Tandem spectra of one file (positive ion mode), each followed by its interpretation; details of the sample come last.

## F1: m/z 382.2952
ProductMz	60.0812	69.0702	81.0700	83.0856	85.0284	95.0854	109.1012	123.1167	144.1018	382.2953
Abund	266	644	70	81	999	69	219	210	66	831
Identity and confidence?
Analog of CAR 18:2; mass difference -42.0470, -C3H6. Likely C22H39NO4, observed as [M+H]+. Probably C3H6 fewer (shorter chain); the site is not known. The scaffold is a hypothesis. tR 5.8 min.
Assigned peaks: 382.2953 C22H40NO4+ (precursor); 144.1018 C7H14NO2+; 123.1167 C9H15+; 109.1012 C8H13+; 95.0854 C7H11+; 85.0284 C4H5O2+; 83.0856 C6H11+; 81.0700 C6H9+; 69.0702 C5H9+; 60.0812 C3H10N+

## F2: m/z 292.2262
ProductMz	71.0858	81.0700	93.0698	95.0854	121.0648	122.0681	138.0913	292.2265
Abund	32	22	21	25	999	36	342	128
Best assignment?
Level 2: N-[2-(4-hydroxyphenyl)ethyl]decanamide | C18H29NO2 | [M+H]+ | C(CNC(=O)CCCCCCCCC)c1ccc(O)cc1 A positional isomer or stereoisomer could give the same spectrum. Belongs to Benzenoids / Phenols. tR 5.8 min.
Assigned peaks: 292.2265 C18H30NO2+ (precursor); 138.0913 C8H12NO+ (piece *NCCc1ccc(O)cc1); 121.0648 C8H9O+ (piece *CCc1ccc(O)cc1); 95.0854 C7H11+; 93.0698 C7H9+; 81.0700 C6H9+; 71.0858 C5H11+ (piece *CCCCC)

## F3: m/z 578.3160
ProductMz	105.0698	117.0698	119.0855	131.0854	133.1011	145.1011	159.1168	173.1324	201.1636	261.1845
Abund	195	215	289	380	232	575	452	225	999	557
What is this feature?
C27H48NO12+; most likely C27H44O12 as [M+NH4]+. No structure assigned. tR 5.8 min.
Assigned peaks: 261.1845 C17H25O2+; 201.1636 C15H21+; 173.1324 C13H17+; 159.1168 C12H15+; 145.1011 C11H13+; 131.0854 C10H11+; 119.0855 C9H11+; 117.0698 C9H9+; 105.0698 C8H9+

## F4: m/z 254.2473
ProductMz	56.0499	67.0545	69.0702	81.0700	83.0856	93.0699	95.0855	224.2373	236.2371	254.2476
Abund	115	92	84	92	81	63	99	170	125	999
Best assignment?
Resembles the [M+H-H2O]+ spectrum of SPB 18:1;O2 (m/z 282.2791); the precursor differs by -C2H4. That gives C16H32NO+. The link is tentative. tR 5.8 min.
Assigned peaks: 254.2476 C16H32NO+ (precursor); 236.2371 C16H30N+ loss of H2O; 224.2373 C15H30N+ loss of CH2O; 95.0855 C7H11+; 93.0699 C7H9+; 83.0856 C6H11+; 81.0700 C6H9+; 69.0702 C5H9+; 67.0545 C5H7+; 56.0499 C3H6N+

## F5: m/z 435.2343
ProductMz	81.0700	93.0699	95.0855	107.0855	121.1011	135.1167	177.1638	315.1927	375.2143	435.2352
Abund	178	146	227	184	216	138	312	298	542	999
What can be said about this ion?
C22H36NaO7+; most likely C22H36O7 as [M+Na]+. No structure assigned. tR 5.8 min.
Assigned peaks: 435.2352 C22H36NaO7+ (precursor); 375.2143 C20H32NaO5+ loss of C2H4O2; 315.1927 C18H28NaO3+; 177.1638 C13H21+; 135.1167 C10H15+; 121.1011 C9H13+; 107.0855 C8H11+; 95.0855 C7H11+; 93.0699 C7H9+; 81.0700 C6H9+

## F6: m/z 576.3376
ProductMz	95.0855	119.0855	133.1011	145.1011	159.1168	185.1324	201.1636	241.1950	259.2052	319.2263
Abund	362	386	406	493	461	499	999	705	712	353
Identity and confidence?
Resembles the [M+NH4]+ spectrum of a known compound (C=C1C(OC2OC(CO)C(O)C(O)C2O)CC2C(C)(C)C(O)CCC2(C)C1CCC(C)=CCOC(=O)CC(=O)O, m/z 588.3378); the precursor differs by -C. Formula C28H46O11, [M+NH4]+. The link is tentative. tR 5.8 min.
Assigned peaks: 241.1950 C18H25+; 201.1636 C15H21+; 185.1324 C14H17+; 159.1168 C12H15+; 145.1011 C11H13+; 119.0855 C9H11+; 95.0855 C7H11+

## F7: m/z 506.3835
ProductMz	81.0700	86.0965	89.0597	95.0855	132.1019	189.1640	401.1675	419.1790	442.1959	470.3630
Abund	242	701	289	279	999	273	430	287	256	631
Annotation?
[M+H]+ of C30H51NO5. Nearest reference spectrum Ile-CDCA, CCC(C)C(NC(=O)CCC(C)C1CCC2C3C(O)CC4CC(O)CCC4(C)C3CCC12C)C(=O)O; the fit is partial, so an isomer is as likely. Could also be Leucine conjugated chenodeoxycholic acid (CC(C)CC(NC(=O)CCC(C)C1CCC2C3C(O)CC4CC(O)CCC4(C)C3CCC12C)C(=O)O). tR 5.8 min.
Assigned peaks: 470.3630 C30H48NO3+ loss of 2 H2O; 189.1640 C14H21+; 132.1019 C6H14NO2+; 95.0855 C7H11+; 86.0965 C5H12N+; 81.0700 C6H9+

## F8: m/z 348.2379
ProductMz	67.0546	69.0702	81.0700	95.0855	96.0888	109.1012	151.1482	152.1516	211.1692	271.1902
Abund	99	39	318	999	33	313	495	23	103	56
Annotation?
C17H34NO6+; most likely C17H30O6 as [M+NH4]+. No structure assigned. tR 5.8 min.
Assigned peaks: 271.1902 C15H27O4+ loss of C2H7NO2; 211.1692 C13H23O2+; 151.1482 C11H19+; 109.1012 C8H13+; 95.0855 C7H11+; 81.0700 C6H9+; 67.0546 C5H7+
Ranked candidates for C17H30O6 [M+NH4]+: (3,7-diacetyloxy-2,8-dimethylnonan-5-yl) acetate, CC(=O)OC(CC(OC(C)=O)C(C)C)CC(OC(C)=O)C(C)C 0.11; 2,2-bis(acetyloxymethyl)nonyl acetate, CCCCCCCC(COC(C)=O)(COC(C)=O)COC(C)=O 0.04; none of these 0.85

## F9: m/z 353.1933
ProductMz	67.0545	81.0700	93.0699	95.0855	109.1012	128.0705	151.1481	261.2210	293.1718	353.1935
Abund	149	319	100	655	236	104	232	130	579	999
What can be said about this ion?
C17H30NaO6+; most likely C17H30O6 as [M+Na]+. No structure assigned. tR 5.8 min.
Assigned peaks: 353.1935 C17H30NaO6+ (precursor); 293.1718 C15H26NaO4+ loss of C2H4O2; 151.1481 C11H19+; 109.1012 C8H13+; 95.0855 C7H11+; 93.0699 C7H9+; 81.0700 C6H9+; 67.0545 C5H7+

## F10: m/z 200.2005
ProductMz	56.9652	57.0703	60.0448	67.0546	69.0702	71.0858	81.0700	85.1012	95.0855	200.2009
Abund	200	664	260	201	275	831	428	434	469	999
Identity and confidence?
C12H26NO+; most likely C12H25NO as [M+H]+. No structure assigned. tR 5.8 min.
Assigned peaks: 200.2009 C12H26NO+ (precursor); 95.0855 C7H11+; 85.1012 C6H13+; 81.0700 C6H9+; 71.0858 C5H11+; 69.0702 C5H9+; 67.0546 C5H7+; 60.0448 C2H6NO+; 57.0703 C4H9+

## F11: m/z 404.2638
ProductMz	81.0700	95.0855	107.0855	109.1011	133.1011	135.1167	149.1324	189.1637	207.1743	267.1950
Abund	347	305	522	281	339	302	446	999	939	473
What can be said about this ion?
C20H38NO7+; most likely C20H34O7 as [M+NH4]+. No structure assigned. tR 5.8 min.
Assigned peaks: 267.1950 C16H27O3+; 207.1743 C14H23O+; 189.1637 C14H21+; 149.1324 C11H17+; 135.1167 C10H15+; 109.1011 C8H13+; 107.0855 C8H11+; 95.0855 C7H11+; 81.0700 C6H9+

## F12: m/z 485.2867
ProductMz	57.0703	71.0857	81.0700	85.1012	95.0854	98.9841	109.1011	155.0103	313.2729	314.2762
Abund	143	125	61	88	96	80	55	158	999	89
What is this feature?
Tentative: LPG 16:0 (C22H45O9P, [M+H]+). The spectrum gives chain length, not branching or attachment site. (lysophosphatidylglycerol). tR 5.9 min.
Assigned peaks: 313.2729 C19H37O3+; 155.0103 C3H8O5P+; 109.1011 C8H13+

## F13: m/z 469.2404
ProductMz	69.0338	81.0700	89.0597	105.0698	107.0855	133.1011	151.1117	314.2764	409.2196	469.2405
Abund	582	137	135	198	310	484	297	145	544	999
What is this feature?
C22H38NaO9+; most likely C22H38O9 as [M+Na]+. No structure assigned. tR 5.9 min.
Assigned peaks: 469.2405 C22H38NaO9+ (precursor); 409.2196 C20H34NaO7+ loss of C2H4O2; 151.1117 C10H15O+; 107.0855 C8H11+; 105.0698 C8H9+; 89.0597 C4H9O2+; 81.0700 C6H9+; 69.0338 C4H5O+

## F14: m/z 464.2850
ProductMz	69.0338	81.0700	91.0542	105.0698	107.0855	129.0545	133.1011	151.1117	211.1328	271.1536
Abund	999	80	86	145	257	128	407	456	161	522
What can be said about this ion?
C22H42NO9+; most likely C22H38O9 as [M+NH4]+. No structure assigned. tR 5.9 min.
Assigned peaks: 271.1536 C14H23O5+; 211.1328 C12H19O3+; 151.1117 C10H15O+; 129.0545 C6H9O3+; 107.0855 C8H11+; 105.0698 C8H9+; 91.0542 C7H7+; 81.0700 C6H9+; 69.0338 C4H5O+

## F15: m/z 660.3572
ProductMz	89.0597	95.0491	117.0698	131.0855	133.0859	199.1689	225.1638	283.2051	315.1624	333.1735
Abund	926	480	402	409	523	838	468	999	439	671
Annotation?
Ion formula C32H54NO13+; adduct and structure open. Likely class: Prenol lipids. tR 5.9 min.
Assigned peaks: 333.1735 C22H23NO2+•; 315.1624 C22H21NO+•; 283.2051 C20H27O+; 225.1638 C17H21+; 199.1689 C12H23O2+; 131.0855 C10H11+; 117.0698 C9H9+; 95.0491 C6H7O+; 89.0597 C4H9O2+

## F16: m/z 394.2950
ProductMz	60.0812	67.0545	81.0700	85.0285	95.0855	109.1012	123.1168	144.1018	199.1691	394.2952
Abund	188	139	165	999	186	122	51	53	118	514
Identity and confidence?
acylcarnitine; CAR 16:3; C23H39NO4; [M+H]+. tR 5.9 min.
Assigned peaks: 394.2952 C23H40NO4+ (precursor); 199.1691 C12H23O2+; 144.1018 C7H14NO2+; 123.1168 C9H15+; 109.1012 C8H13+; 95.0855 C7H11+; 85.0285 C4H5O2+; 81.0700 C6H9+; 67.0545 C5H7+; 60.0812 C3H10N+

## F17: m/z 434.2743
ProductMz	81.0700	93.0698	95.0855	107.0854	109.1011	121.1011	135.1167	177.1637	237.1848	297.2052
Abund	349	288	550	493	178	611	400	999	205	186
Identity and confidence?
C21H40NO8+; most likely C21H36O8 as [M+NH4]+. No structure assigned. Likely class: Carboxylic acids and derivatives. tR 6.0 min.
Assigned peaks: 297.2052 C17H29O4+; 237.1848 C15H25O2+; 177.1637 C13H21+; 135.1167 C10H15+; 121.1011 C9H13+; 109.1011 C8H13+; 107.0854 C8H11+; 95.0855 C7H11+; 93.0698 C7H9+; 81.0700 C6H9+

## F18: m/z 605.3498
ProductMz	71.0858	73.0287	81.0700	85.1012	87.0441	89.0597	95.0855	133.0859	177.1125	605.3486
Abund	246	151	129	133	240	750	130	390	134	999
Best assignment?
C28H54NaO12+; most likely C28H54O12 as [M+Na]+. No structure assigned. tR 6.0 min.
Assigned peaks: 605.3486 C28H54NaO12+ (precursor); 177.1125 C8H17O4+; 95.0855 C7H11+; 89.0597 C4H9O2+; 87.0441 C4H7O2+; 85.1012 C6H13+; 81.0700 C6H9+; 73.0287 C3H5O2+; 71.0858 C5H11+
Ranked candidates for C28H54O12 [M+Na]+: CCCCCCCCCC(=O)OCCOCCOCCOCCOCCOCCOCCOCCOCC(=O)O 0.43; none of these 0.57

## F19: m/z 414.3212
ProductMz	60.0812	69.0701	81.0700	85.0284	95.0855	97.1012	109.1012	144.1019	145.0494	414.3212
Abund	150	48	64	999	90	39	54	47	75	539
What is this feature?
Lipid: CAR 16:1;O (C23H43NO5, [M+H]+). tR 6.0 min.
Assigned peaks: 414.3212 C23H44NO5+ (precursor); 145.0494 C6H9O4+; 144.1019 C7H14NO2+; 109.1012 C8H13+; 95.0855 C7H11+; 85.0284 C4H5O2+; 81.0700 C6H9+; 69.0701 C5H9+; 60.0812 C3H10N+

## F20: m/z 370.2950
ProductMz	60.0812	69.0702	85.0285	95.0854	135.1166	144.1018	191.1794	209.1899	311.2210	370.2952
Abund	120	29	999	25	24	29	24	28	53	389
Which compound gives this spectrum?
[M+H]+ of CAR 14:1, C21H39NO4 (rule-based lipid annotation). tR 6.0 min.
Assigned peaks: 370.2952 C21H40NO4+ (precursor); 311.2210 C18H31O4+ loss of C3H9N; 85.0285 C4H5O2+; 60.0812 C3H10N+

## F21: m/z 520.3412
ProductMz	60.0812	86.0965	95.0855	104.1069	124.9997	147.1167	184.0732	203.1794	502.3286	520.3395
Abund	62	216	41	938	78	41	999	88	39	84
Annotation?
lysophosphatidylcholine; LPC 18:2; C26H50NO7P; [M+H]+. tR 6.0 min.
Assigned peaks: 520.3395 C26H51NO7P+ (precursor); 203.1794 C15H23+; 184.0732 C5H15NO4P+; 147.1167 C11H15+; 124.9997 C2H6O4P+; 104.1069 C5H14NO+; 95.0855 C7H11+; 86.0965 C5H12N+; 60.0812 C3H10N+

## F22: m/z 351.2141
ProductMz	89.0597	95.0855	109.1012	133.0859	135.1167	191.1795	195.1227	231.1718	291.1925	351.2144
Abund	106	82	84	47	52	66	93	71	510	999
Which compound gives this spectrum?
C18H32NaO5+; most likely C18H32O5 as [M+Na]+. No structure assigned. tR 6.0 min.
Assigned peaks: 351.2144 C18H32NaO5+ (precursor); 291.1925 C16H28NaO3+ loss of C2H4O2; 231.1718 C14H24NaO+; 195.1227 C8H19O5+; 191.1795 C14H23+; 135.1167 C10H15+; 109.1012 C8H13+; 95.0855 C7H11+

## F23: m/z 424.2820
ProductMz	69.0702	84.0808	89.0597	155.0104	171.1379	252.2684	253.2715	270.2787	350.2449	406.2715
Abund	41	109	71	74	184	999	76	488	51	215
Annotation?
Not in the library, but it fragments like LPE O-16:1 offset by -14.0157 = -CH2. Formula C20H42NO6P, [M+H]+. Probably one CH2 fewer (demethylated form or lower homolog); the site is not known. The link is tentative. tR 6.0 min.
Assigned peaks: 406.2715 C20H41NO5P+ loss of H2O; 350.2449 C17H37NO4P+ loss of C3H6O2; 270.2787 C17H36NO+; 252.2684 C17H34N+; 155.0104 C3H8O5P+; 89.0597 C4H9O2+; 84.0808 C5H10N+; 69.0702 C5H9+

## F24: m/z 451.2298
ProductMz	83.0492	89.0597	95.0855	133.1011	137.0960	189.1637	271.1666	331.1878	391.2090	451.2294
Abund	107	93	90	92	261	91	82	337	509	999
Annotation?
C22H36NaO8+; most likely C22H36O8 as [M+Na]+. No structure assigned. tR 6.0 min.
Assigned peaks: 451.2294 C22H36NaO8+ (precursor); 391.2090 C20H32NaO6+ loss of C2H4O2; 331.1878 C18H28NaO4+; 271.1666 C16H24NaO2+; 189.1637 C14H21+; 137.0960 C9H13O+; 95.0855 C7H11+; 89.0597 C4H9O2+; 83.0492 C5H7O+

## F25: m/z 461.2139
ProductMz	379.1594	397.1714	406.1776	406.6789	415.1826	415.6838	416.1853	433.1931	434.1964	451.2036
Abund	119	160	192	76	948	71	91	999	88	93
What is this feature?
Not annotated. tR 6.1 min.

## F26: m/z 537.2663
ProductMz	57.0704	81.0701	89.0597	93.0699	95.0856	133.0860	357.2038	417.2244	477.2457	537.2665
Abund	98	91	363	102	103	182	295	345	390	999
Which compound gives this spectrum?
C26H42NaO10+; most likely C26H42O10 as [M+Na]+. No structure assigned. tR 6.1 min.
Assigned peaks: 537.2665 C26H42NaO10+ (precursor); 477.2457 C24H38NaO8+ loss of C2H4O2; 417.2244 C22H34NaO6+; 357.2038 C20H30NaO4+; 95.0856 C7H11+; 93.0699 C7H9+; 89.0597 C4H9O2+; 81.0701 C6H9+; 57.0704 C4H9+

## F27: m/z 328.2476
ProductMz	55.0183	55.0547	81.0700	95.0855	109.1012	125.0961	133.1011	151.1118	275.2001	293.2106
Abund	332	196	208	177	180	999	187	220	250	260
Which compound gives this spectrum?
Ion formula C18H34NO4+; adduct and structure open. tR 6.1 min.
Assigned peaks: 293.2106 C18H29O3+ loss of H2O + NH3; 275.2001 C18H27O2+ loss of 2 H2O + NH3; 151.1118 C10H15O+; 125.0961 C8H13O+; 109.1012 C8H13+; 95.0855 C7H11+; 81.0700 C6H9+; 55.0547 C4H7+; 55.0183 C3H3O+

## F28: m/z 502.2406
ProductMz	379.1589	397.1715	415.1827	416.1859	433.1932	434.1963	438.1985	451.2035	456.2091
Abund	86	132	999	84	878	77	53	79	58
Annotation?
No annotation. tR 6.1 min.

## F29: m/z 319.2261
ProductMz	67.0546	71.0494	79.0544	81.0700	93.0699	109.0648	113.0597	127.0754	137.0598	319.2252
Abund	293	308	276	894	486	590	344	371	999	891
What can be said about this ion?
Ion formula C20H31O3+; adduct and structure open. tR 6.1 min.
Assigned peaks: 319.2252 C20H31O3+ (precursor); 137.0598 C8H9O2+; 127.0754 C7H11O2+; 113.0597 C6H9O2+; 109.0648 C7H9O+; 93.0699 C7H9+; 81.0700 C6H9+; 79.0544 C6H7+; 71.0494 C4H7O+; 67.0546 C5H7+
Ranked candidates for C20H32O4 [M+H-H2O]+: 6-[2-oxo-5-(3-oxonon-1-enyl)cyclopentyl]hexanoic acid, CCCCCCC(=O)C=CC1CCC(=O)C1CCCCCC(=O)O 0.14; 11-deoxy Prostaglandin E2, CCCCCC(O)C=CC1CCC(=O)C1CC=CCCCC(=O)O 0.12; CCCCCCC=CC1C(=O)C=CC1C(O)CCCCCC(=O)O 0.05; none of these 0.69

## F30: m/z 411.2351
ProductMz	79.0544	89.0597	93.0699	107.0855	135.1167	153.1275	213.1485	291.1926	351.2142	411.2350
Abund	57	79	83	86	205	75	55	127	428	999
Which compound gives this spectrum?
C20H36NaO7+; most likely C20H36O7 as [M+Na]+. No structure assigned. tR 6.1 min.
Assigned peaks: 411.2350 C20H36NaO7+ (precursor); 351.2142 C18H32NaO5+ loss of C2H4O2; 291.1926 C16H28NaO3+; 213.1485 C12H21O3+; 153.1275 C10H17O+; 135.1167 C10H15+; 107.0855 C8H11+; 93.0699 C7H9+; 89.0597 C4H9O2+; 79.0544 C6H7+

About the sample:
Source: Homo sapiens
Acquired on: Q Exactive
Study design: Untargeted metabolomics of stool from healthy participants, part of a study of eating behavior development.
This injection: material: stool; clinical group: healthy; extract: ethanol-water (9:1); method: C18 RP-UHPLC, Q Exactive, positive mode
Data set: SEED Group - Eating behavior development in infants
